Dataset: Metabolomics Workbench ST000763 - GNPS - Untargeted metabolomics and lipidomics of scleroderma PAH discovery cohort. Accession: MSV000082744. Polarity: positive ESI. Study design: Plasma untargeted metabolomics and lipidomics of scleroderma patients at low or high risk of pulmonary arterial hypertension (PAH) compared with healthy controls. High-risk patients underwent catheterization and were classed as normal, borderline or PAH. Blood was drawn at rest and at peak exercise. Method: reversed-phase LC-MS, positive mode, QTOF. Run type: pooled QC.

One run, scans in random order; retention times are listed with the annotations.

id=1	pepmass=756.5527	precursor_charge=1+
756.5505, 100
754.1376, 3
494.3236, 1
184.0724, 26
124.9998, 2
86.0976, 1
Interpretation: phosphatidylcholine; PC 34:3; C42H78NO8P; [M+H]+. Eluted at 338 s.
Fragment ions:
  756.5505: C42H79NO8P+ (precursor)
  494.3236: C24H49NO7P+
  184.0724: C5H15NO4P+
  124.9998: C2H6O4P+

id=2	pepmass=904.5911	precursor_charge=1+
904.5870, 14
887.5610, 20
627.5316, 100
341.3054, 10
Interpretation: Level 3: PI 38:4 | C47H83O13P | [M+NH4]+. Sum composition; the individual chains are not resolved. Eluted at 353 s.
Fragment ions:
  904.5870: C47H87NO13P+ (precursor)
  887.5610: C47H84O13P+ (loss of NH3)
  341.3054: C21H41O3+

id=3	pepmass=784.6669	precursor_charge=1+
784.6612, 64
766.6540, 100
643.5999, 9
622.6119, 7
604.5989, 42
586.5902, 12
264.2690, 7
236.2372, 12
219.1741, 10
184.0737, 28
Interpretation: Ion C46H90NO8+, likely [M+H]+ of C46H89NO8; structure open. Likely class: Sphingolipids. Estimated probability 0.98. Eluted at 475 s.
Fragment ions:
  784.6612: C46H90NO8+ (precursor)
  766.6540: C46H88NO7+ (loss of H2O)
  643.5999: C43H79O3+
  622.6119: C40H80NO3+
  604.5989: C40H78NO2+
  586.5902: C40H76NO+
  264.2690: C18H34N+
  236.2372: C16H30N+
  219.1741: C15H23O+
  184.0737: C9H12O4+•

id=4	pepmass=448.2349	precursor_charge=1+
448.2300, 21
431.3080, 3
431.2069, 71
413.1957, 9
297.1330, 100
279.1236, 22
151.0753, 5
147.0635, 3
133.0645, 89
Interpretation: Ion C24H34NO7+, likely [M+NH4]+ of C24H30O7; structure open. Estimated probability 0.97. Eluted at 38 s.
Fragment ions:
  448.2300: C24H34NO7+ (precursor)
  431.2069: C24H31O7+ (loss of NH3)
  413.1957: C24H29O6+ (loss of H2O + NH3)
  297.1330: C15H21O6+
  279.1236: C15H19O5+
  151.0753: C9H11O2+
  133.0645: C9H9O+

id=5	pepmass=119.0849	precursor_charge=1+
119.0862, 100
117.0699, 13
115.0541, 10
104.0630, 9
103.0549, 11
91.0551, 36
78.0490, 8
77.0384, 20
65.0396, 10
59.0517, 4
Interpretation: Composition C9H11+; not identified further. Likely class: Benzene and substituted derivatives. Estimated probability 1.00. Eluted at 37 s.
Fragment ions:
  119.0862: C9H11+ (precursor)
  104.0630: C8H8+•
  103.0549: C8H7+ (loss of CH4)
  91.0551: C7H7+ (loss of C2H4)
  77.0384: C6H5+ (loss of C3H6)
  65.0396: C5H5+ (loss of C4H6)

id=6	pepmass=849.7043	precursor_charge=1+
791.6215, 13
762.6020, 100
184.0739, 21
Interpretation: Composition C47H98N2O8P+; not identified further. Estimated probability 0.96. Eluted at 429 s.
Fragment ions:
  762.6020: C42H85NO8P+ (loss of C5H13N)
  184.0739: C5H15NO4P+

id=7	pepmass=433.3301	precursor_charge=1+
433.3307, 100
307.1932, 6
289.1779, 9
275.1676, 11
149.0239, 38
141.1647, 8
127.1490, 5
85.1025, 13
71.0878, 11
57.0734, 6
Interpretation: Composition C27H45O4+; not identified further. Likely class: Benzene and substituted derivatives. Estimated probability 1.00. Eluted at 303 s.
Fragment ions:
  433.3307: C27H45O4+ (precursor)
  289.1779: C18H25O3+
  149.0239: C8H5O3+
  141.1647: C10H21+
  127.1490: C9H19+
  85.1025: C6H13+

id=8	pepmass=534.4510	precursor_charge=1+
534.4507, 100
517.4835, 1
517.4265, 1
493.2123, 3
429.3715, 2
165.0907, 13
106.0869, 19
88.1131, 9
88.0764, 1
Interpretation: The ion is best explained as C33H60NO4+. Eluted at 320 s.
Fragment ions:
  534.4507: C33H60NO4+ (precursor)
  429.3715: C29H49O2+
  165.0907: C10H13O2+

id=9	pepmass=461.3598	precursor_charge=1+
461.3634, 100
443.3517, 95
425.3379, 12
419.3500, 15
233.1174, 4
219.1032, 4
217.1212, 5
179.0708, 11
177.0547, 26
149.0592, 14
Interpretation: Composition C29H49O4+; not identified further. Likely class: Prenol lipids. Estimated probability 0.99. Eluted at 263 s.
Fragment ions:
  461.3634: C29H49O4+ (precursor)
  443.3517: C29H47O3+ (loss of H2O)
  419.3500: C27H47O3+ (loss of C2H2O)
  217.1212: C14H17O2+
  179.0708: C10H11O3+
  177.0547: C10H9O3+
  149.0592: C9H9O2+
Possible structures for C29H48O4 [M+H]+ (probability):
  Cc1c(C)c2c(c(C(=O)O)c1O)CCC(C)(CCCC(C)CCCC(C)CCCC(C)C)O2 (27%)
  Cc1c(O)c(C)c(C(=O)O)c2c1CCC(C)(CCCC(C)CCCC(C)CCCC(C)C)O2 (23%)
  Cc1c(O)c(C(=O)O)c(C)c2c1CCC(C)(CCCC(C)CCCC(C)CCCC(C)C)O2 (in silico) (5%)
  CCCCCCCCCCCCCCCCC1(C)CCc2c(c(C)c(C)c(O)c2C(=O)O)O1 (4%)
  none of these (41%)

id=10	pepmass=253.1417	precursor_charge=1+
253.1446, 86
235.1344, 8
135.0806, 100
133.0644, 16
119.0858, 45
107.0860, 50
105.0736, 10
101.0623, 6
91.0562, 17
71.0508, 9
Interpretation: Ion C14H21O4+, likely [M+H]+ of C14H20O4; structure open. Likely class: Benzene and substituted derivatives. Estimated probability 0.94. Eluted at 29 s.
Fragment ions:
  253.1446: C14H21O4+ (precursor)
  235.1344: C14H19O3+ (loss of H2O)
  135.0806: C9H11O+
  133.0644: C9H9O+
  119.0858: C9H11+
  107.0860: C8H11+
Possible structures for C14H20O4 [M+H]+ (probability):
  Cc1ccc(C2OCC(CO)(CO)CO2)cc1C (40%)
  none of these (60%)

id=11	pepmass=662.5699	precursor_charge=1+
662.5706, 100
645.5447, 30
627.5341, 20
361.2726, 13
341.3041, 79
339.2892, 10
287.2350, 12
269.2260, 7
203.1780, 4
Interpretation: DG 18:0_20:4, C41H72O5, [M+NH4]+; diacylglycerol by its class-specific fragments. Double-bond positions are not determined. Eluted at 479 s.
Fragment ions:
  662.5706: C41H76NO5+ (precursor)
  645.5447: C41H73O5+ (loss of NH3)
  627.5341: C41H71O4+ (loss of H2O + NH3)
  361.2726: C23H37O3+
  341.3041: C21H41O3+
  339.2892: C21H39O3+
  269.2260: C20H29+

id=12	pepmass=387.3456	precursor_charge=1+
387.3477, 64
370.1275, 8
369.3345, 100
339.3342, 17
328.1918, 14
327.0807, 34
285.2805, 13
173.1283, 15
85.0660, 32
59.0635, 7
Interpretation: Ion C23H47O4+, likely [M+H]+ of C23H46O4; structure open. Likely class: Fatty Acyls. Estimated probability 0.96. Eluted at 236 s.
Fragment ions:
  387.3477: C23H47O4+ (precursor)
  369.3345: C23H45O3+ (loss of H2O)
  285.2805: C18H37O2+
  85.0660: C5H9O+
Possible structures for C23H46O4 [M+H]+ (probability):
  [3-hydroxy-2-(hydroxymethyl)-2-methylpropyl] octadecanoate, CCCCCCCCCCCCCCCCCC(=O)OCC(C)(CO)CO (34%)
  none of these (66%)

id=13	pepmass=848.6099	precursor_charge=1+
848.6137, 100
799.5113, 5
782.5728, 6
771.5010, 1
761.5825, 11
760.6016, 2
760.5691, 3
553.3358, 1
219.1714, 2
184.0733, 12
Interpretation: Formula only (level 4): ion C49H87NO8P+; adduct uncertain. Eluted at 368 s.
Fragment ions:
  848.6137: C49H87NO8P+ (precursor)
  782.5728: C44H81NO8P+ (loss of C5H6)
  761.5825: C46H82O6P+ (loss of C3H5NO2)
  760.6016: C46H83NO5P+ (loss of C3H4O3)
  184.0733: C5H15NO4P+

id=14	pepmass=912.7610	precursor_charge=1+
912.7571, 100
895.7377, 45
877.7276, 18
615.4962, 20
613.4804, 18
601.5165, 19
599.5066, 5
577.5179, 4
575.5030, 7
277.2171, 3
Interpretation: C57H98O7, [M+NH4]+: TG 54:6;O or an isomer (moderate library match). Eluted at 550 s.
Fragment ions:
  912.7571: C57H102NO7+ (precursor)
  895.7377: C57H99O7+ (loss of NH3)
  615.4962: C39H67O5+
  613.4804: C39H65O5+
  601.5165: C39H69O4+
  599.5066: C39H67O4+
  277.2171: C18H29O2+

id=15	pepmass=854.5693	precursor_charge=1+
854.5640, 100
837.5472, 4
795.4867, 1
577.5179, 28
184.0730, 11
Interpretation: Precursor ion composition C43H85NO13P+; no structure assigned. Eluted at 339 s.
Fragment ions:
  837.5472: C43H82O13P+ (loss of NH3)
  577.5179: C37H69O4+
  184.0730: C5H15NO4P+

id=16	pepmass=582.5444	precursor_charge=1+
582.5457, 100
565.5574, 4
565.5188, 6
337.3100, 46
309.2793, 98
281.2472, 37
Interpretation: Ion C36H72NO4+, likely [M+NH4]+ of C36H68O4; structure open. Estimated probability 0.99. Eluted at 540 s.
Fragment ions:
  582.5457: C36H72NO4+ (precursor)
  565.5188: C36H69O4+ (loss of NH3)
  337.3100: C22H41O2+
  309.2793: C20H37O2+
  281.2472: C18H33O2+

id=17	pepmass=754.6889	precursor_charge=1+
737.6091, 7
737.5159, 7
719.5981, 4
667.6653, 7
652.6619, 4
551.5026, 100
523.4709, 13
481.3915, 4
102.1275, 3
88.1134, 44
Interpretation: Composition C46H92NO6+; not identified further. Likely class: Glycerolipids. Estimated probability 0.99. Eluted at 546 s.
Fragment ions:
  551.5026: C35H67O4+
  523.4709: C33H63O4+

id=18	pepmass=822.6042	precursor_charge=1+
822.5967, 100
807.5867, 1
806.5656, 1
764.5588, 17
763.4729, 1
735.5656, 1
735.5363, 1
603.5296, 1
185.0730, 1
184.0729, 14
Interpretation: The ion is best explained as C47H85NO8P+. Eluted at 363 s.
Fragment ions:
  822.5967: C47H85NO8P+ (precursor)
  806.5656: C46H81NO8P+ (loss of CH4)
  764.5588: C44H79NO7P+ (loss of C3H6O)
  184.0729: C5H15NO4P+

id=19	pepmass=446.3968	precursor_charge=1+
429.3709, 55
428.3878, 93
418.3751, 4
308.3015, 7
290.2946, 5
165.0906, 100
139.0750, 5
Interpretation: Level 4: C29H51NO2 | [M+H]+. Eluted at 301 s.
Fragment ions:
  429.3709: C29H49O2+ (loss of NH3)
  428.3878: C29H50NO+ (loss of H2O)
  165.0906: C10H13O2+
  139.0750: C8H11O2+
